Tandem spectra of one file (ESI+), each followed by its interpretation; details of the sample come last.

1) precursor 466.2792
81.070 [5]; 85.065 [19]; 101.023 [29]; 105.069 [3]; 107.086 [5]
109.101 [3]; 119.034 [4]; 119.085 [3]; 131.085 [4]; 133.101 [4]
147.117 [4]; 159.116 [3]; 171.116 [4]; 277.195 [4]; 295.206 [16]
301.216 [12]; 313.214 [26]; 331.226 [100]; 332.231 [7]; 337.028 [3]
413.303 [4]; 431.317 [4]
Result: C25H40NO7+; most likely C25H36O7 as [M+NH4]+. No structure assigned. (p = 0.95). RT 4.7 min.
Peak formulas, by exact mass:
81.070: C6H9+
85.065: C5H9O+
101.023: C4H5O3+
107.086: C8H11+
133.101: C10H13+
147.117: C11H15+
171.116: C13H15+
301.216: C20H29O2+
331.226: C21H31O3+

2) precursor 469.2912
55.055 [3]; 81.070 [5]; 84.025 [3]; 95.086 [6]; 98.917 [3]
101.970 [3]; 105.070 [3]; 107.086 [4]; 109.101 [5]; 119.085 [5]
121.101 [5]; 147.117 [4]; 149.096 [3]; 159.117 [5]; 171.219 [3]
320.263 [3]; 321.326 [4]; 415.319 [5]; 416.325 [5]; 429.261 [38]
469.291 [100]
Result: The ion is C27H42NaO5+. This ion alone may not settle the call. (p = 0.95). RT 5.0 min.
Peak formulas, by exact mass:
55.055: C4H7+
81.070: C6H9+
95.086: C7H11+
105.070: C8H9+
107.086: C8H11+
109.101: C8H13+
119.085: C9H11+
121.101: C9H13+
147.117: C11H15+
149.096: C10H13O+
159.117: C12H15+
429.261: C24H38NaO5+ (loss of C3H4)
469.291: C27H42NaO5+ precursor

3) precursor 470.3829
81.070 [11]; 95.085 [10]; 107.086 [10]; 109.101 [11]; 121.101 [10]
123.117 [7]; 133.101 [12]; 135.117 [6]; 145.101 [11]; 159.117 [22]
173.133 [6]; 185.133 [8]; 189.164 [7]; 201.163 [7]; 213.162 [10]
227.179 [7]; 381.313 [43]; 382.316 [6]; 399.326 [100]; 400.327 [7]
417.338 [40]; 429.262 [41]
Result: C27H52NO5+; most likely C27H48O5 as [M+NH4]+. No structure assigned. (p = 0.94). RT 5.0 min.
Peak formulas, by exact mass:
81.070: C6H9+
95.085: C7H11+
107.086: C8H11+
109.101: C8H13+
121.101: C9H13+
123.117: C9H15+
133.101: C10H13+
135.117: C10H15+
145.101: C11H13+
159.117: C12H15+
173.133: C13H17+
185.133: C14H17+
189.164: C14H21+
201.163: C15H21+
227.179: C17H23+
399.326: C27H43O2+ (loss of H9NO3)
417.338: C27H45O3+ (loss of 2 H2O + NH3)
Ranked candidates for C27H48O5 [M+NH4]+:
5beta-Bufol, CC(CCCC(C)(O)CO)C1CCC2C3C(O)CC4CC(O)CCC4(C)C3CC(O)C12C: 0.14
5b-Cholestane-3a,7a,12a,24,25-pentol, CC(CCC(O)C(C)(C)O)C1CCC2C3C(O)CC4CC(O)CCC4(C)C3CC(O)C12C: 0.08
5b-Cholestane-3a,7a,12a,23R,25-pentol, CC(CC(O)CC(C)(C)O)C1CCC2C3C(O)CC4CC(O)CCC4(C)C3CC(O)C12C: 0.05
5beta-cholestane-3alpha,7alpha,12alpha,24,26-pentol, CC(CO)C(O)CCC(C)C1CCC2C3C(O)CC4CC(O)CCC4(C)C3CC(O)C12C: 0.04
none of these: 0.69

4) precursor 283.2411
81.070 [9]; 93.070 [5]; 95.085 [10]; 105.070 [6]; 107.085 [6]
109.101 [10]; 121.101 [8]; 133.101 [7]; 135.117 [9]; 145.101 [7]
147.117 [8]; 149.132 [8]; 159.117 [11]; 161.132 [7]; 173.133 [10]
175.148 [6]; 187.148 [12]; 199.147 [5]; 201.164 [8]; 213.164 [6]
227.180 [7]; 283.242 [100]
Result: The ion is C21H31+. (p = 0.99). RT 5.1 min.
Peak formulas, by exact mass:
81.070: C6H9+
93.070: C7H9+
95.085: C7H11+
105.070: C8H9+
107.085: C8H11+
109.101: C8H13+
121.101: C9H13+
133.101: C10H13+
135.117: C10H15+
145.101: C11H13+
147.117: C11H15+
149.132: C11H17+
159.117: C12H15+
161.132: C12H17+
173.133: C13H17+
175.148: C13H19+
187.148: C14H19+ (loss of C7H12)
199.147: C15H19+ (loss of C6H12)
201.164: C15H21+ (loss of C6H10)
213.164: C16H21+ (loss of C5H10)
227.180: C17H23+ (loss of C4H8)
283.242: C21H31+ precursor
Ranked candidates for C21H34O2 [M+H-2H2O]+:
C=CC1CCC2C3C(O)CC4CC(O)CCC4(C)C3CCC12C: 0.08
C=CC1CCC2C3CCC4CC(O)CCC4(C)C3CC(O)C12C: 0.08
pregnenediol, CC(O)C1CCC2C3CC=C4CC(O)CCC4(C)C3CCC12C: 0.05
none of these: 0.79

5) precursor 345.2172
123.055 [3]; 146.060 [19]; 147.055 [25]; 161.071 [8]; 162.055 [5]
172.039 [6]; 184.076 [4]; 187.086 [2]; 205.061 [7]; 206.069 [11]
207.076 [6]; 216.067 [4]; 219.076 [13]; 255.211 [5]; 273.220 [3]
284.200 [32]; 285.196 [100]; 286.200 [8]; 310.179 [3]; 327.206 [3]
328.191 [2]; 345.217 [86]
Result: C20H29N2O3+; most likely C20H28N2O3 as [M+H]+. No structure assigned. (p = 0.86). RT 5.1 min.
Peak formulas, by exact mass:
146.060: C9H8NO+
147.055: C8H7N2O+
161.071: C9H9N2O+
162.055: C9H8NO2+
172.039: C10H6NO2+
184.076: C12H10NO+
205.061: C10H9N2O3+
206.069: C10H10N2O3+•
207.076: C10H11N2O3+
219.076: C11H11N2O3+
255.211: C19H27+ (loss of CH2N2O3)
284.200: C19H26NO+ (loss of CH3NO2)
285.196: C18H25N2O+ (loss of C2H4O2)
345.217: C20H29N2O3+ precursor

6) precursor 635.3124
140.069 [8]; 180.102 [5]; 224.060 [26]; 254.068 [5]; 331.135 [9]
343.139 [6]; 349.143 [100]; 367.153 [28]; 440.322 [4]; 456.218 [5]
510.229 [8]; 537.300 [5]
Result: No annotation. RT 5.2 min.

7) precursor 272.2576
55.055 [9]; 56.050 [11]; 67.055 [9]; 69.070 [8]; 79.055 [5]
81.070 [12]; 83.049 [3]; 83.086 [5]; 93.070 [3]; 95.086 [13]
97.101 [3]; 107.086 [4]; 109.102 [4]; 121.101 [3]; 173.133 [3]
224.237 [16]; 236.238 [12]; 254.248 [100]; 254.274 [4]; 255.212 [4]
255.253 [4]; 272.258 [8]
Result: Level 3: related to SPB 17:1;O2, with -CH2 (-14.0157 Da). Formula C16H33NO2, [M+H]+. The formula is firmer than the structure. RT 5.2 min.
Peak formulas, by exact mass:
55.055: C4H7+
56.050: C3H6N+
67.055: C5H7+
69.070: C5H9+
79.055: C6H7+
81.070: C6H9+
83.049: C5H7O+
83.086: C6H11+
93.070: C7H9+
95.086: C7H11+
97.101: C7H13+
107.086: C8H11+
109.102: C8H13+
121.101: C9H13+
224.237: C15H30N+ (loss of CH4O2)
236.238: C16H30N+ (loss of 2 H2O)
254.248: C16H32NO+ (loss of H2O)
272.258: C16H34NO2+ precursor

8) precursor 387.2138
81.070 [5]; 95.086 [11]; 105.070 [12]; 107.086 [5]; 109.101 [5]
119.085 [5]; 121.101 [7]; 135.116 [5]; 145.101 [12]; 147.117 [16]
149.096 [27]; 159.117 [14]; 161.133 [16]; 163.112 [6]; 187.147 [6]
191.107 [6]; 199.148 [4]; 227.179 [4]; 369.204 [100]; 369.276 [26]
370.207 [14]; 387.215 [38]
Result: C21H32NaO5+; most likely C21H32O5 as [M+Na]+. No structure assigned. (p = 0.94). RT 5.3 min.
Peak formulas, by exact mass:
81.070: C6H9+
95.086: C7H11+
105.070: C8H9+
107.086: C8H11+
109.101: C8H13+
119.085: C9H11+
121.101: C9H13+
135.116: C10H15+
145.101: C11H13+
147.117: C11H15+
149.096: C10H13O+
159.117: C12H15+
161.133: C12H17+
163.112: C11H15O+
187.147: C14H19+
191.107: C12H15O2+
199.148: C15H19+
369.204: C21H30NaO4+ (loss of H2O)
387.215: C21H32NaO5+ precursor
Ranked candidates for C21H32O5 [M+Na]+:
Tetrahydrocortisone, CC12CCC(O)CC1CCC1C2C(=O)CC2(C)C1CCC2(O)C(=O)CO: 0.38
Tetrahydroaldosterone, CC12CCC(O)CC1CCC1C2C2CC3(C(O)O2)C(C(=O)CO)CCC13: 0.10
Insignin A, CC(=O)C1COC(O)C2(O)C3CC=C4CC(O)CCC4(C)C3CCC12C: 0.04
none of these: 0.48

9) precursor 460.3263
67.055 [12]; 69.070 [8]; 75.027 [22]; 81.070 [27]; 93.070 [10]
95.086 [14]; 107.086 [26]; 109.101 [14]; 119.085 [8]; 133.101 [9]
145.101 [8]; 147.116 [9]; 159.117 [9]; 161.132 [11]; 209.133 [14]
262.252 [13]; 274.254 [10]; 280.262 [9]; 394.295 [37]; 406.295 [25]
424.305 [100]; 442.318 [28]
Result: C24H46NO7+ fits the precursor and fragments; [M+H]+ of C24H45NO7. Structure not assigned. RT 5.3 min.
Peak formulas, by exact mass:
67.055: C5H7+
69.070: C5H9+
81.070: C6H9+
93.070: C7H9+
95.086: C7H11+
107.086: C8H11+
109.101: C8H13+
119.085: C9H11+
133.101: C10H13+
145.101: C11H13+
147.116: C11H15+
159.117: C12H15+
161.132: C12H17+
209.133: C16H17+
262.252: C18H32N+
394.295: C23H40NO4+ (loss of CH6O3)
406.295: C24H40NO4+ (loss of 3 H2O)
424.305: C24H42NO5+ (loss of 2 H2O)

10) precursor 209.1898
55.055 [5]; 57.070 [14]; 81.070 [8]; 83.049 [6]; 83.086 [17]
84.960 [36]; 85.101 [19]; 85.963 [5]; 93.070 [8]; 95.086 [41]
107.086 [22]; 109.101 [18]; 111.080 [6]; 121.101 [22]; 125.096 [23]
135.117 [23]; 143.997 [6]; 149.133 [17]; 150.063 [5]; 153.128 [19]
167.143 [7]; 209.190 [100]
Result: The ion is C14H25O+. (p = 1.00). RT 5.3 min.
Peak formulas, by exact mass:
55.055: C4H7+
57.070: C4H9+
81.070: C6H9+
83.049: C5H7O+
83.086: C6H11+
85.101: C6H13+
93.070: C7H9+
95.086: C7H11+
107.086: C8H11+
109.101: C8H13+
111.080: C7H11O+ (loss of C7H14)
121.101: C9H13+ (loss of C5H12O)
125.096: C8H13O+ (loss of C6H12)
135.117: C10H15+ (loss of C4H10O)
149.133: C11H17+ (loss of C3H8O)
153.128: C10H17O+ (loss of C4H8)
167.143: C11H19O+ (loss of C3H6)
209.190: C14H25O+ precursor
Ranked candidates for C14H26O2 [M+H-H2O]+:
2,4,7,9-Tetramethyl-5-decyne-4,7-diol, CC(C)CC(C)(O)C#CC(C)(O)CC(C)C: 0.30
none of these: 0.70

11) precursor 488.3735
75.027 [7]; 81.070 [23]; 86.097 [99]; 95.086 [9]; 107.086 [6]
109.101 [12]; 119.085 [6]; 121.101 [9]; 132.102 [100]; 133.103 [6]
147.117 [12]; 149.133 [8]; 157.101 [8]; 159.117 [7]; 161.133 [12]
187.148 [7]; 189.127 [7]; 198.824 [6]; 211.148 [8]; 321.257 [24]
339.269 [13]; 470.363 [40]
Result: The ion is C30H50NO4+. Likely class: Steroids and steroid derivatives. (p = 1.00). RT 5.3 min.
Peak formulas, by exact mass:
81.070: C6H9+
86.097: C5H12N+
95.086: C7H11+
107.086: C8H11+
109.101: C8H13+
119.085: C9H11+
121.101: C9H13+
132.102: C6H14NO2+
147.117: C11H15+
149.133: C11H17+
157.101: C12H13+
159.117: C12H15+
161.133: C12H17+
187.148: C14H19+
189.127: C13H17O+
211.148: C16H19+
339.269: C24H35O+
470.363: C30H48NO3+ (loss of H2O)

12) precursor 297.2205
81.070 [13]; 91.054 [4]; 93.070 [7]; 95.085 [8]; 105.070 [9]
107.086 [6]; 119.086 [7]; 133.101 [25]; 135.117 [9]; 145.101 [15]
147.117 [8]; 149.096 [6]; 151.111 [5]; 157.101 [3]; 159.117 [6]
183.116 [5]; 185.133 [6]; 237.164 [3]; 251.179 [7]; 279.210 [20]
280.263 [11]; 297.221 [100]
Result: Tentative composition C21H29O+. (p = 0.77). RT 5.4 min.
Peak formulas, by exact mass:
81.070: C6H9+
91.054: C7H7+
93.070: C7H9+
95.085: C7H11+
105.070: C8H9+
107.086: C8H11+
119.086: C9H11+
133.101: C10H13+
135.117: C10H15+
145.101: C11H13+
147.117: C11H15+
149.096: C10H13O+
151.111: C10H15O+
157.101: C12H13+
159.117: C12H15+
183.116: C14H15+
185.133: C14H17+
237.164: C18H21+ (loss of C3H8O)
251.179: C19H23+ (loss of C2H6O)
279.210: C21H27+ (loss of H2O)
297.221: C21H29O+ precursor
Ranked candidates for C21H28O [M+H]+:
C#CC1(O)CCC2C3CC=C4C=CCCC4C3CCC21CC: 0.11
none of these: 0.89

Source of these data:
Organism or sample type: Rattus norvegicus
MS platform: Q Exactive
Study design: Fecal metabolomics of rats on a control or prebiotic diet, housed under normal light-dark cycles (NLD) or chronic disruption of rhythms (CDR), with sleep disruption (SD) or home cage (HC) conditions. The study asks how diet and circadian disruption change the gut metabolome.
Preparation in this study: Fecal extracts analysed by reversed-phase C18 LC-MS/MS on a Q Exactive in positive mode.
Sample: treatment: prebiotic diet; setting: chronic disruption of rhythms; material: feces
Study: ONR Primary - Rat - fecal
Tags: ONR, Stool, metabolomics, sleep, GNPS
